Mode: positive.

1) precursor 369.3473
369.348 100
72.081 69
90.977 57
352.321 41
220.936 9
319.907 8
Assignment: Composition C22H45N2O2+; not identified further. Confidence 0.98. Eluted at 5.4 min.
Peak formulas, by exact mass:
m/z 72.081 C4H10N+
m/z 352.321 C22H42NO2+ loss of NH3
m/z 369.348 precursor

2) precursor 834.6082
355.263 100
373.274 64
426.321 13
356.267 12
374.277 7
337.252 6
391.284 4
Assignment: Composition C48H84NO10+; not identified further. Confidence 0.95. Eluted at 4.9 min.
Peak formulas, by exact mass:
m/z 337.252 C24H33O+
m/z 355.263 C24H35O2+
m/z 373.274 C24H37O3+
m/z 391.284 C24H39O4+
m/z 426.321 C24H44NO5+

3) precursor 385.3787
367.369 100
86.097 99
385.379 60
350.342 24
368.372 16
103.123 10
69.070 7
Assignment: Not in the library, but it fragments like 3-hydroxylauroyl cadaverine (CCCCCCCCCC(O)CC(=O)NCCCCCN) offset by +84.0939 = +C6H12. So [M+H]+ of C23H48N2O2. Suggests C6H12 more (longer chain). The link is tentative. Eluted at 5.4 min.
Peak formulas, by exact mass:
m/z 69.070 C5H9+
m/z 86.097 C5H12N+
m/z 103.123 C5H15N2+
m/z 350.342 C23H44NO+ loss of H2O + NH3
m/z 367.369 C23H47N2O+ loss of H2O
m/z 385.379 precursor

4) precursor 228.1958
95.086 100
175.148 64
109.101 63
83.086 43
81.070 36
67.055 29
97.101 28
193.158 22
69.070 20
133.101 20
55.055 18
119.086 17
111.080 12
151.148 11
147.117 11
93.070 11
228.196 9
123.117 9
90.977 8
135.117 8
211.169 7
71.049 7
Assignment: Composition C13H26NO2+; not identified further. Class: Fatty Acyls. Confidence 1.00. Eluted at 4.7 min.
Peak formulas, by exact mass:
m/z 55.055 C4H7+
m/z 67.055 C5H7+
m/z 69.070 C5H9+
m/z 71.049 C4H7O+
m/z 81.070 C6H9+
m/z 83.086 C6H11+
m/z 93.070 C7H9+
m/z 95.086 C7H11+
m/z 97.101 C7H13+
m/z 109.101 C8H13+
m/z 111.080 C7H11O+
m/z 119.086 C9H11+
m/z 123.117 C9H15+
m/z 133.101 C10H13+ loss of C3H13NO2
m/z 135.117 C10H15+ loss of C3H11NO2
m/z 147.117 C11H15+ loss of C2H11NO2
m/z 151.148 C11H19+ loss of C2H7NO2
m/z 175.148 C13H19+ loss of 2 H2O + NH3
m/z 193.158 C13H21O+ loss of H2O + NH3
m/z 211.169 C13H23O2+ loss of NH3
m/z 228.196 precursor

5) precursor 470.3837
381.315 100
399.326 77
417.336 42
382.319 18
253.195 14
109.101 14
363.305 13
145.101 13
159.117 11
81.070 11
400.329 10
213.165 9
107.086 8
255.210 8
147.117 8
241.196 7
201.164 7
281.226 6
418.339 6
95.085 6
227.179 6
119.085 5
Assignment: Ion C27H52NO5+, likely [M+NH4]+ of C27H48O5; structure open. Class: Steroids and steroid derivatives. Confidence 0.99. Eluted at 5.1 min.
Peak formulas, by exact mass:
m/z 81.070 C6H9+
m/z 95.085 C7H11+
m/z 107.086 C8H11+
m/z 109.101 C8H13+
m/z 119.085 C9H11+
m/z 145.101 C11H13+
m/z 147.117 C11H15+
m/z 159.117 C12H15+
m/z 201.164 C15H21+
m/z 213.165 C16H21+
m/z 227.179 C17H23+
m/z 241.196 C18H25+
m/z 253.195 C19H25+
m/z 255.210 C19H27+
m/z 381.315 C27H41O+ loss of H11NO4
m/z 399.326 C27H43O2+ loss of H9NO3
m/z 417.336 C27H45O3+ loss of 2 H2O + NH3
Structure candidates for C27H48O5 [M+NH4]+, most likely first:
5beta-Bufol, CC(CCCC(C)(O)CO)C1CCC2C3C(O)CC4CC(O)CCC4(C)C3CC(O)C12C, p=14%
5b-Cholestane-3a,7a,12a,24,25-pentol, CC(CCC(O)C(C)(C)O)C1CCC2C3C(O)CC4CC(O)CCC4(C)C3CC(O)C12C, p=8%
5b-Cholestane-3a,7a,12a,23R,25-pentol, CC(CC(O)CC(C)(C)O)C1CCC2C3C(O)CC4CC(O)CCC4(C)C3CC(O)C12C, p=5%
5beta-cholestane-3alpha,7alpha,12alpha,24,26-pentol, CC(CO)C(O)CCC(C)C1CCC2C3C(O)CC4CC(O)CCC4(C)C3CC(O)C12C, p=4%
other, p=69%

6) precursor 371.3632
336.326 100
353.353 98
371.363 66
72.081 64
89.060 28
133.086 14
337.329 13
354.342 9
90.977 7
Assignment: Ion C22H47N2O2+, likely [M+H]+ of C22H46N2O2; structure open. Class: Fatty Acyls. Confidence 0.96. Eluted at 5.3 min.
Peak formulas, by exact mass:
m/z 72.081 C4H10N+
m/z 336.326 C22H42NO+ loss of H2O + NH3
m/z 353.353 C22H45N2O+ loss of H2O
m/z 371.363 precursor
Structure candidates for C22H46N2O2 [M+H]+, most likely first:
CCCCCCC(O)CCCCCCCCCCC(=O)NCCCCN (in silico), p=12%
CCCCCCCCC(O)CCCCCCCCC(=O)NCCCCN (in silico), p=4%
CCCCCCCCCC(O)CCCCCCCC(=O)NCCCCN (in silico), p=3%
other, p=81%

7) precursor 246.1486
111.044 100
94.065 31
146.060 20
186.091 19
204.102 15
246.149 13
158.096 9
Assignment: Ion C15H20NO2+, likely [M+H]+ of C15H19NO2; structure open. Confidence 0.82. Eluted at 5.4 min.
Peak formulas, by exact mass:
m/z 94.065 C6H8N+
m/z 111.044 C6H7O2+
m/z 146.060 C9H8NO+
m/z 158.096 C11H12N+ loss of C4H8O2
m/z 186.091 C12H12NO+ loss of C3H8O
m/z 204.102 C12H14NO2+ loss of C3H6
m/z 246.149 precursor

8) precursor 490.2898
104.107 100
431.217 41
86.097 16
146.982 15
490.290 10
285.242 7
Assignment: C22H46NO7P, seen as [M+Na]+: LPC 14:0. Class: lysophosphatidylcholine. Eluted at 5.6 min.
Peak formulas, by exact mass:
m/z 86.097 C5H12N+
m/z 104.107 C5H14NO+
m/z 146.982 C2H5NaO4P+
m/z 285.242 C17H33O3+
m/z 431.217 C19H37NaO7P+ loss of C3H9N
m/z 490.290 precursor

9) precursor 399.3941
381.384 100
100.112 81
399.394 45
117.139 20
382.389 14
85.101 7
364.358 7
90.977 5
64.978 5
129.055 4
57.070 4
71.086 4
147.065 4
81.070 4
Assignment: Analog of 3-hydroxyoctadecanoyl amylamine (CCCCCCCCCCCCCCCC(O)CC(=O)NCCCCC); mass difference +29.0265, +CH3N. Ion C24H51N2O2+, neutral C24H50N2O2. The scaffold is a hypothesis. Eluted at 5.4 min.
Peak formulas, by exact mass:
m/z 57.070 C4H9+
m/z 71.086 C5H11+
m/z 81.070 C6H9+
m/z 85.101 C6H13+
m/z 100.112 C6H14N+
m/z 117.139 C6H17N2+
m/z 381.384 C24H49N2O+ loss of H2O
m/z 399.394 precursor

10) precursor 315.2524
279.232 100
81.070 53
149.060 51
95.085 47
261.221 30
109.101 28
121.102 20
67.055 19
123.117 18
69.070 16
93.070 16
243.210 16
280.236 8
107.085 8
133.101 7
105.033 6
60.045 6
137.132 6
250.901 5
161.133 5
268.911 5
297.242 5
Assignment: Ion C18H35O4+, likely [M+H]+ of C18H34O4; structure open. Class: Fatty Acyls. Confidence 0.76. Eluted at 5.3 min.
Peak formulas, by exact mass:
m/z 67.055 C5H7+
m/z 69.070 C5H9+
m/z 81.070 C6H9+
m/z 93.070 C7H9+
m/z 95.085 C7H11+
m/z 105.033 C7H5O+
m/z 107.085 C8H11+
m/z 109.101 C8H13+
m/z 121.102 C9H13+
m/z 123.117 C9H15+
m/z 133.101 C10H13+
m/z 137.132 C10H17+
m/z 161.133 C12H17+
m/z 243.210 C18H27+ loss of H8O4
m/z 261.221 C18H29O+ loss of 3 H2O
m/z 279.232 C18H31O2+ loss of 2 H2O
m/z 297.242 C18H33O3+ loss of H2O

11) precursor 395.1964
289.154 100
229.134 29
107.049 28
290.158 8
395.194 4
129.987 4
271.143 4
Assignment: Ion C23H27N2O4+, likely [M+H]+ of C23H26N2O4; structure open. Confidence 0.97. Eluted at 4.7 min.
Peak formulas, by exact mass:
m/z 107.049 C7H7O+
m/z 229.134 C14H17N2O+
m/z 271.143 C16H19N2O2+
m/z 289.154 C16H21N2O3+
m/z 395.194 precursor

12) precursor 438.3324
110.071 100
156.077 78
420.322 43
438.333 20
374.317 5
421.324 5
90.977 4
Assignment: Ion C24H44N3O4+, likely [M+H]+ of C24H43N3O4; structure open. Confidence 1.00. Eluted at 5.2 min.
Peak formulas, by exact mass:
m/z 110.071 C5H8N3+
m/z 156.077 C6H10N3O2+
m/z 374.317 C23H40N3O+ loss of CH2O2 + H2O
m/z 420.322 C24H42N3O3+ loss of H2O
m/z 438.333 precursor

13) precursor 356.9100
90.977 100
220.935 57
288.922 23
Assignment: No confident match or formula. Eluted at 5.2 min.

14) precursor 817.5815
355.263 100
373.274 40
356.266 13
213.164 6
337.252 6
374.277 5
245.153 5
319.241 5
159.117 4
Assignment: Composition C48H81O10+; not identified further. Class: Steroids and steroid derivatives. Confidence 1.00. Eluted at 4.9 min.
Peak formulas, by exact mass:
m/z 159.117 C12H15+
m/z 213.164 C16H21+
m/z 245.153 C16H21O2+
m/z 319.241 C24H31+
m/z 337.252 C24H33O+
m/z 355.263 C24H35O2+
m/z 373.274 C24H37O3+
Structure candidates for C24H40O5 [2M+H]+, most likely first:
Muricholic acid, CC(CCC(=O)O)C1CCC2C3C(O)C(O)C4CC(O)CCC4(C)C3CCC12C, p=30%
other, p=70%

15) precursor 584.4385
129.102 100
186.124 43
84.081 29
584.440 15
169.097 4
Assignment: Composition C30H58N5O6+; not identified further. Confidence 0.98. Eluted at 5.6 min.
Peak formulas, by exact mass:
m/z 84.081 C5H10N+
m/z 129.102 C6H13N2O+
m/z 169.097 C8H13N2O2+
m/z 186.124 C8H16N3O2+
m/z 584.440 precursor

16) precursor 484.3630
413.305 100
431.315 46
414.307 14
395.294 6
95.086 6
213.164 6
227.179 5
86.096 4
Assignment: [M+NH4]+ of C27H46O6: CC(CCCC(CO)C(=O)O)C1CCC2C3C(O)CC4CC(O)CCC4(C)C3CC(O)C12C, or an isomer much like it. Class: Steroids and steroid derivatives. Confidence 0.93. Eluted at 5.0 min.
Peak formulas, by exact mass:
m/z 95.086 C7H11+
m/z 213.164 C16H21+
m/z 227.179 C17H23+
m/z 395.294 C27H39O2+ loss of H11NO4
m/z 413.305 C27H41O3+ loss of H9NO3
m/z 431.315 C27H43O4+ loss of 2 H2O + NH3
Structure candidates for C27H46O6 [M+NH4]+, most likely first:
CC(CCC(O)C(C)C(=O)O)C1CCC2C3C(O)CC4CC(O)CCC4(C)C3CC(O)C12C, p=24%
CC(CCCC(CO)C(=O)O)C1CCC2C3C(O)CC4CC(O)CCC4(C)C3CC(O)C12C, p=13%
CC(CC(O)CC(C)C1CCC2C3C(O)CC4CC(O)CCC4(C)C3CC(O)C12C)C(=O)O, p=4%
CC(CCCC(C)C1CCC2C3C(O)CC4CC(O)C(O)CC4(C)C3CC(O)C12C)C(=O)O, p=3%
other, p=56%

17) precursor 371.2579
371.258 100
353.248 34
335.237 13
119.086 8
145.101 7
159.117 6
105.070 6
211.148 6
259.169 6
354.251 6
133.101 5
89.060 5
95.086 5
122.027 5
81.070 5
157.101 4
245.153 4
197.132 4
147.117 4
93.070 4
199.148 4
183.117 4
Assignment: Composition C24H35O3+; not identified further. Class: Steroids and steroid derivatives. Confidence 1.00. Eluted at 4.9 min.
Peak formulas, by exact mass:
m/z 81.070 C6H9+
m/z 93.070 C7H9+
m/z 95.086 C7H11+
m/z 105.070 C8H9+
m/z 119.086 C9H11+
m/z 133.101 C10H13+
m/z 145.101 C11H13+
m/z 147.117 C11H15+
m/z 157.101 C12H13+
m/z 159.117 C12H15+
m/z 183.117 C14H15+
m/z 197.132 C15H17+
m/z 199.148 C15H19+
m/z 211.148 C16H19+
m/z 245.153 C16H21O2+
m/z 259.169 C17H23O2+
m/z 335.237 C24H31O+ loss of 2 H2O
m/z 353.248 C24H33O2+ loss of H2O
m/z 371.258 precursor

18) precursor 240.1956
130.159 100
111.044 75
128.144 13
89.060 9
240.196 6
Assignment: Ion C14H26NO2+, likely [M+H]+ of C14H25NO2; structure open. Confidence 0.92. Eluted at 4.9 min.
Peak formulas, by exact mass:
m/z 111.044 C6H7O2+
m/z 128.144 C8H18N+
m/z 130.159 C8H20N+
m/z 240.196 precursor
Structure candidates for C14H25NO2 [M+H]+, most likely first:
[5-[(octylamino)methyl]furan-2-yl]methanol, CCCCCCCCNCc1ccc(CO)o1, p=45%
[5-[(dibutylamino)methyl]furan-2-yl]methanol, CCCCN(CCCC)Cc1ccc(CO)o1, p=24%
[5-[[bis(2-methylpropyl)amino]methyl]furan-2-yl]methanol, CC(C)CN(Cc1ccc(CO)o1)CC(C)C, p=4%
other, p=27%

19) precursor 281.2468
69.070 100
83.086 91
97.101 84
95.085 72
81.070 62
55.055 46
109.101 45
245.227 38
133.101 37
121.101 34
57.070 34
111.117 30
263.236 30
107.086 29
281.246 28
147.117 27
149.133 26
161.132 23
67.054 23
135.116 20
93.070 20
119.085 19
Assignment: Composition C18H33O2+; not identified further. Class: Fatty Acyls. Confidence 1.00. Eluted at 5.2 min.
Peak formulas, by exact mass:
m/z 55.055 C4H7+
m/z 57.070 C4H9+
m/z 67.054 C5H7+
m/z 69.070 C5H9+
m/z 81.070 C6H9+
m/z 83.086 C6H11+
m/z 93.070 C7H9+
m/z 95.085 C7H11+
m/z 97.101 C7H13+
m/z 107.086 C8H11+
m/z 109.101 C8H13+
m/z 111.117 C8H15+
m/z 119.085 C9H11+
m/z 121.101 C9H13+
m/z 133.101 C10H13+
m/z 135.116 C10H15+
m/z 147.117 C11H15+
m/z 149.133 C11H17+
m/z 245.227 C18H29+ loss of 2 H2O
m/z 263.236 C18H31O+ loss of H2O
m/z 281.246 precursor

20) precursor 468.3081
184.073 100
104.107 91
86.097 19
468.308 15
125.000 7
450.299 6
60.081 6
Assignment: Lipid: LPC 14:0 (C22H46NO7P, [M+H]+). Eluted at 5.6 min.
Peak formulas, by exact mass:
m/z 60.081 C3H10N+
m/z 86.097 C5H12N+
m/z 104.107 C5H14NO+
m/z 125.000 C2H6O4P+
m/z 184.073 C5H15NO4P+
m/z 450.299 C22H45NO6P+ loss of H2O
m/z 468.308 precursor

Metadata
Source: Homo sapiens
Mass spectrometer: Q Exactive
Preparation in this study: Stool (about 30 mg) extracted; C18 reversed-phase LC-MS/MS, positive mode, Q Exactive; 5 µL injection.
This injection: method: C18 reversed-phase, positive mode, Q Exactive; clinical group: inflammatory bowel disease; material: feces
Data set: SEED - Hyperbaric
